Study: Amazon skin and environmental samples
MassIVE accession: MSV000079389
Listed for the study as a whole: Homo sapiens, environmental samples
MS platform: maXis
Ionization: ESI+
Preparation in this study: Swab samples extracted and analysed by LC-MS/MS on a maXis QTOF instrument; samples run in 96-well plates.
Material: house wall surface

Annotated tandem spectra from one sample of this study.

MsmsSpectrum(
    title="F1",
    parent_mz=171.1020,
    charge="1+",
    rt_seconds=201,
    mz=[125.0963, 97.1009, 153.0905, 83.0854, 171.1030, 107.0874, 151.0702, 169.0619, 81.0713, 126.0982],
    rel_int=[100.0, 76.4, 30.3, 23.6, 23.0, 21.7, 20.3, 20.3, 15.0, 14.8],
    label=["C8H13O+ loss of CH2O2", "C7H13+ loss of C2H2O3", "C9H13O2+ loss of H2O", "C6H11+ loss of C3H4O3", "C9H15O3+ precursor", "", "", "", "", ""]
)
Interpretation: Ion formula C9H15O3+; adduct and structure open.

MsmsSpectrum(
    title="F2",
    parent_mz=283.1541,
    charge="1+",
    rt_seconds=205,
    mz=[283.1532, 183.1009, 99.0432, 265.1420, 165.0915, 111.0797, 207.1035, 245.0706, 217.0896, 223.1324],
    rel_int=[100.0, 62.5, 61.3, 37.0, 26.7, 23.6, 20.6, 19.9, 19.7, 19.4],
    label=["C15H23O5+ precursor", "C10H15O3+", "C5H7O2+", "C15H21O4+ loss of H2O", "C10H13O2+", "C7H11O+", "", "", "", "C13H19O3+ loss of C2H4O2"]
)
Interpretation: Ion C15H23O5+, likely [M+H]+ of C15H22O5; structure open.
Structure candidates for C15H22O5 [M+H]+, most likely first: artemisinin, CC1CCC2C(C)C(=O)OC3OC4(C)CCC1C32OO4 0.29 | 2,5,8,11,14-Pentadecanepentone, CC(=O)CCC(=O)CCC(=O)CCC(=O)CCC(C)=O 0.09 | CC(CO)CC(=O)C1C(=O)C(C)(C)C(=O)C(C)(C)C1=O 0.04 | none of these 0.58

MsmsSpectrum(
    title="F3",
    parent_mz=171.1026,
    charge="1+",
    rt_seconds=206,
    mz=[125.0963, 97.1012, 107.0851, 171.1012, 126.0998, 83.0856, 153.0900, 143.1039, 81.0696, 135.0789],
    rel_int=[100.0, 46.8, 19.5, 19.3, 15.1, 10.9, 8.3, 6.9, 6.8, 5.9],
    label=["C8H13O+ loss of CH2O2", "C7H13+ loss of C2H2O3", "C8H11+ loss of CH2O2 + H2O", "C9H15O3+ precursor", "", "C6H11+ loss of C3H4O3", "C9H13O2+ loss of H2O", "", "C6H9+ loss of C3H6O3", ""]
)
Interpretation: Ion formula C9H15O3+; adduct and structure open.

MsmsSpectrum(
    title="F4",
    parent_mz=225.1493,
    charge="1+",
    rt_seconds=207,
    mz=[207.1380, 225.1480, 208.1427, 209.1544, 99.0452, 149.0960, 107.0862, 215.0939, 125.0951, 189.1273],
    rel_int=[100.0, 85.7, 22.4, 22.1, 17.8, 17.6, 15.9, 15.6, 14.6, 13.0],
    label=["C13H19O2+ loss of H2O", "C13H21O3+ precursor", "", "", "", "C10H13O+ loss of C3H8O2", "C8H11+", "", "C8H13O+", "C13H17O+ loss of 2 H2O"]
)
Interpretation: Ion C13H21O3+, likely [M+H]+ of C13H20O3; structure open.

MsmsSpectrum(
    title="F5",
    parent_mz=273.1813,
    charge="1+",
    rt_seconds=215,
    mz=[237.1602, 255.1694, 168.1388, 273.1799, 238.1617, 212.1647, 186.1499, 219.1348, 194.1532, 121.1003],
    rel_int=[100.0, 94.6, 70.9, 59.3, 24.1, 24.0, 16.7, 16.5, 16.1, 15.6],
    label=["C13H21N2O2+ loss of 2 H2O", "C13H23N2O3+ loss of H2O", "C10H18NO+", "C13H25N2O4+ precursor", "", "C12H22NO2+ loss of CH3NO2", "C10H20NO2+ loss of C3H5NO2", "C9H19N2O4+ loss of C4H6", "C12H20NO+ loss of CH5NO3", "C9H13+"]
)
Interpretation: Best ion formula, uncertain: C13H25N2O4+.
Structure candidates for C13H24N2O4 [M+H]+, most likely first: 1,3-bis(2-hydroxybutyl)-5,5-dimethylimidazolidine-2,4-dione, CCC(O)CN1C(=O)N(CC(O)CC)C(C)(C)C1=O 0.15 | none of these 0.85
